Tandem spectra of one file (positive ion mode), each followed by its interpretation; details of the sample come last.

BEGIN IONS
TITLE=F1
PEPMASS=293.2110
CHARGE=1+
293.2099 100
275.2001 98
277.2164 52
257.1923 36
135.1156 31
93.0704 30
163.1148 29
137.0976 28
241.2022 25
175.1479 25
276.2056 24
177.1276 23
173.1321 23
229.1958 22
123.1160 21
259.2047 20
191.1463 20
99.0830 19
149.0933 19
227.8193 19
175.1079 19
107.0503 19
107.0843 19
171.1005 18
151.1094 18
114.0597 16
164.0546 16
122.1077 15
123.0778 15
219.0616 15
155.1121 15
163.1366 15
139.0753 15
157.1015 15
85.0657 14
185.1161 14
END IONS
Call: Level 4: C18H29O3+. Eluted at 305 s.

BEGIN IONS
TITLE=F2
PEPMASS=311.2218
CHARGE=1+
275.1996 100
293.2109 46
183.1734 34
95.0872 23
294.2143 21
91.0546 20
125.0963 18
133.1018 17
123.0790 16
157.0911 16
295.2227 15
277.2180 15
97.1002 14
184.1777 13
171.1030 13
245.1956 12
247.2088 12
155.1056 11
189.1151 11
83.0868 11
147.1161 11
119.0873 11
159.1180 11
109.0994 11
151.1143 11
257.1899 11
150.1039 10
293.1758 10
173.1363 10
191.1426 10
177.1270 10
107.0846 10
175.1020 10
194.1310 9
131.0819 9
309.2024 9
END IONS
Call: Peaks explained: 293.2109 C18H29O3+, 275.1996 C18H27O2+, 183.1734 C12H23O+, 133.1018 C10H13+, 125.0963 C8H13O+, 91.0546 C7H7+. Ion formula C18H31O4+; adduct and structure open. Eluted at 305 s.

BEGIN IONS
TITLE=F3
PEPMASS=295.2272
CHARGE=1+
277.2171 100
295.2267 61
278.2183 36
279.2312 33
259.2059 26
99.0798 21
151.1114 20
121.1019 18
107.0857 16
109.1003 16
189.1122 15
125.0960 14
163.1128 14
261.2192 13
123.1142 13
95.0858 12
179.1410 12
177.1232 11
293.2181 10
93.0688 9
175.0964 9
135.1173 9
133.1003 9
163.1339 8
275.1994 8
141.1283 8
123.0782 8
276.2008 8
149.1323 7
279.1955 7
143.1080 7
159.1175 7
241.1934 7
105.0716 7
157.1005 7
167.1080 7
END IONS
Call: Fragments: 277.2171 C18H29O2+, 259.2059 C18H27O+, 151.1114 C10H15O+, 99.0798 C6H11O+. Ion formula C18H31O3+; adduct and structure open. Eluted at 307 s.

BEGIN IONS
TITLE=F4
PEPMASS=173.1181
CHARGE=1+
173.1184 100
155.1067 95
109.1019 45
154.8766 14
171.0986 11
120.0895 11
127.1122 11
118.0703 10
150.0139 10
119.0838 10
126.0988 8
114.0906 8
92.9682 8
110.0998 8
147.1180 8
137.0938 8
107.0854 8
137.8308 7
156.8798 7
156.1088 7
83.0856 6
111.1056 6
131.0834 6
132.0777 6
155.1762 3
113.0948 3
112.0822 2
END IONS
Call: C9H17O3+; most likely C9H16O3 as [M+H]+. No structure assigned. Eluted at 322 s.
Candidates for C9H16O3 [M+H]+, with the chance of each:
  FA 9:1+1O, O=CCCCCCCCC(=O)O: 10%
  5-(2-hydroxyethyl)-3,3,5-trimethyloxolan-2-one, CC1(CCO)CC(C)(C)C(=O)O1: 6%
  3-[(1R)-1-hydroxybutyl]-3-methyloxolan-2-one, CCCC(O)C1(C)CCOC1=O: 3%
  other: 81%

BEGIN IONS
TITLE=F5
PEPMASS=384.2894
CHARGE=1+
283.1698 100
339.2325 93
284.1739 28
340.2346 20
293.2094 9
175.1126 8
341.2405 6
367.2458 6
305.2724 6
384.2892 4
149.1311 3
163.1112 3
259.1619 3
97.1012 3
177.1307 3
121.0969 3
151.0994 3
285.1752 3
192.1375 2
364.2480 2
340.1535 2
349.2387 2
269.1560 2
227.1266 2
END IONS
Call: Ion formula C25H38NO2+; adduct and structure open. Class: Benzene and substituted derivatives. Eluted at 325 s.

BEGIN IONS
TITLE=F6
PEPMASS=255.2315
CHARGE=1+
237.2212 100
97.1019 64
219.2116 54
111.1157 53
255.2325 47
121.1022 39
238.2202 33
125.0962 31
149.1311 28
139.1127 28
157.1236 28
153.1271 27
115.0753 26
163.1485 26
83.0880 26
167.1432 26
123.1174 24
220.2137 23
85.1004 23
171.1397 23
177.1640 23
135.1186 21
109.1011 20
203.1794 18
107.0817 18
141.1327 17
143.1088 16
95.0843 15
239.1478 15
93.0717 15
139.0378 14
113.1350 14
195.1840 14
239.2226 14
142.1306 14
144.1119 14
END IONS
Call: Ion formula C16H31O2+; adduct and structure open. Eluted at 349 s.

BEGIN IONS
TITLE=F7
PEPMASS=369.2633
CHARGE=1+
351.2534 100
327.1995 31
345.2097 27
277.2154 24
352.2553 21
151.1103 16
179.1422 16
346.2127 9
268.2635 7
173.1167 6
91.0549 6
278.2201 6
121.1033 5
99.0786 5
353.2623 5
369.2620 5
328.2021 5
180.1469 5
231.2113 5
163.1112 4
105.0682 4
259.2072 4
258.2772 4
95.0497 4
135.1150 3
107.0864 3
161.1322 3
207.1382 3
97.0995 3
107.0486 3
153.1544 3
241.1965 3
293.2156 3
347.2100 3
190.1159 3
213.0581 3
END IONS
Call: Ion formula C21H37O5+; adduct and structure open. Eluted at 350 s.

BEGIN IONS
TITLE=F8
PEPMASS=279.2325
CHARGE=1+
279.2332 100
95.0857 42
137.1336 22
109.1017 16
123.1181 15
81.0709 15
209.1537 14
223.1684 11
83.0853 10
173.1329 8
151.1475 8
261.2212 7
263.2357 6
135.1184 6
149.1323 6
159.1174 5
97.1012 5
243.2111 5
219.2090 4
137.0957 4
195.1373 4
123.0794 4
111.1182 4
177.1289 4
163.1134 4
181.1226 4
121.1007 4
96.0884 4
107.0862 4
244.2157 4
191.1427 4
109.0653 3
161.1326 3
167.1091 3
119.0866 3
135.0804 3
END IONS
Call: [M+H]+ of C18H30O2. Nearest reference: FA 18:3; the fit is partial. Eluted at 369 s.

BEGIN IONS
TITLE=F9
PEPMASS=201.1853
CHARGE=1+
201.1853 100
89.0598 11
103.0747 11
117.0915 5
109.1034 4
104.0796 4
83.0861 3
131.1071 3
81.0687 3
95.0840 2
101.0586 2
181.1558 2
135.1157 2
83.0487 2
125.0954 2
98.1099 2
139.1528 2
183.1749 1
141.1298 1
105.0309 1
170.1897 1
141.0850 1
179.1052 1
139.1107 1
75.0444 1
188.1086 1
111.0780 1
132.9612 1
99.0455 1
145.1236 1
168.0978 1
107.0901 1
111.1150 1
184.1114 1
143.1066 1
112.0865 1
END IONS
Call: Ion formula C12H25O2+; adduct and structure open. Eluted at 383 s.

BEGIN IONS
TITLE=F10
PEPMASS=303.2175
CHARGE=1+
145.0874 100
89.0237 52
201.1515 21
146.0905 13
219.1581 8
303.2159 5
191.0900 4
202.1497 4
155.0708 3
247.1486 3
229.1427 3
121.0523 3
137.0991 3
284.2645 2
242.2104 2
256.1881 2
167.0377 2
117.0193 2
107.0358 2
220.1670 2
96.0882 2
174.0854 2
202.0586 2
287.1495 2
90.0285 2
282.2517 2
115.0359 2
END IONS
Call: Peaks explained: 219.1581 C11H23O4+, 191.0900 C8H15O5+, 145.0874 C7H13O3+, 89.0237 C3H5O3+. C16H31O5+; most likely C16H30O5 as [M+H]+. No structure assigned. Class: Fatty Acyls. Eluted at 412 s.
Candidates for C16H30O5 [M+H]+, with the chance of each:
  dibutyl 2-butoxybutanedioate, CCCCOC(=O)CC(OCCCC)C(=O)OCCCC: 50%
  bis(2-methylpropyl) 2-(2-methylpropoxy)butanedioate, CC(C)COC(=O)CC(OCC(C)C)C(=O)OCC(C)C: 15%
  other: 35%

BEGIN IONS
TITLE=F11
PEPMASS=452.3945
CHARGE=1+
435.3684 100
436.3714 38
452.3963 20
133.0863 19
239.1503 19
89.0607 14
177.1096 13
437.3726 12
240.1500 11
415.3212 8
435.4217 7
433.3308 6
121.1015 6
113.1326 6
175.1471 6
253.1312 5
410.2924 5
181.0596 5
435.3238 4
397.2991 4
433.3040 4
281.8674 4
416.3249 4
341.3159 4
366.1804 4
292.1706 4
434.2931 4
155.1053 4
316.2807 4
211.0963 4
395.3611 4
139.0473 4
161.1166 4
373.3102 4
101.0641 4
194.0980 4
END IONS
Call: Fragments: 435.3684 C24H51O6+, 239.1503 C10H23O6+, 175.1471 C13H19+, 121.1015 C9H13+, 113.1326 C8H17+. C24H54NO6+; most likely C24H50O6 as [M+NH4]+. No structure assigned. Class: Organooxygen compounds. Eluted at 425 s.
Candidates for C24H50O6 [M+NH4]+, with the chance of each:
  CCCCCCCCCCCCCCOCCOCCOCCOCCOCCO: 52%
  other: 48%

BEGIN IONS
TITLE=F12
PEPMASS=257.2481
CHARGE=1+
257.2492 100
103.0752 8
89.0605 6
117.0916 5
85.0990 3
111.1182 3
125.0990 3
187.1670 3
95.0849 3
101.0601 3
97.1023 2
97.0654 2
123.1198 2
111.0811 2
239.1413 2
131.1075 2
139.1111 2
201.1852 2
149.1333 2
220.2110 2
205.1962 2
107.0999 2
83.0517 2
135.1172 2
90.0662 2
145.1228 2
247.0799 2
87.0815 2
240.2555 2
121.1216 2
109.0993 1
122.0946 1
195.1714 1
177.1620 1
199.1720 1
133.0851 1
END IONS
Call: Fragment formulas: 117.0916 C6H13O2+, 111.1182 C8H15+, 103.0752 C5H11O2+. Ion formula C16H33O2+; adduct and structure open. Class: Fatty Acyls. Eluted at 463 s.

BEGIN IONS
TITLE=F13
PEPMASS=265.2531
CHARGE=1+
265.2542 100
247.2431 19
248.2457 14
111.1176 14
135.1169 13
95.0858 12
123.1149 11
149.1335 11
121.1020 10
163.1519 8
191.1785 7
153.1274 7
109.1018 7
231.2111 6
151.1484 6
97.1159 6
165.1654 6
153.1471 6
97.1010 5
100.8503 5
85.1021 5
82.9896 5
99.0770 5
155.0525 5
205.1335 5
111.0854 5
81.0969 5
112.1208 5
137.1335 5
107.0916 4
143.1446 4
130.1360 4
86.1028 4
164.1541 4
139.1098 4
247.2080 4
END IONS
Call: Assigned ions: 247.2431 C18H31+, 149.1335 C11H17+, 135.1169 C10H15+, 121.1020 C9H13+, 111.1176 C8H15+, 95.0858 C7H11+. Ion formula C18H33O+; adduct and structure open. Eluted at 472 s.

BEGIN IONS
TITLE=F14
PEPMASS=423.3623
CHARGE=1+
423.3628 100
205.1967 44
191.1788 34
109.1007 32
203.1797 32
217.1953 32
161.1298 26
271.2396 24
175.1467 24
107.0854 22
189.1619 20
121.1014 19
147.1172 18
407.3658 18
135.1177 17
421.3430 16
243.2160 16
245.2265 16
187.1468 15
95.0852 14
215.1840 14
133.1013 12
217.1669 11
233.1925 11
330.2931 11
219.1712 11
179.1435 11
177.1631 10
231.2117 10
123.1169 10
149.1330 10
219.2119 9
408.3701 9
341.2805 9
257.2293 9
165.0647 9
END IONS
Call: Ion formula C30H47O+; adduct and structure open. Eluted at 509 s.

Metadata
Source: Homo sapiens
Mass spectrometer: maXis (Bruker Daltonics maXis series)
Preparation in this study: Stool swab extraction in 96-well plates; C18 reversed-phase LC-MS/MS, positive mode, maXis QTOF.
Run details: material: human stool
Title: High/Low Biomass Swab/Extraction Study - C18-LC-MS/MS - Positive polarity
Keywords: HighBiomass, LowBiomass
Repository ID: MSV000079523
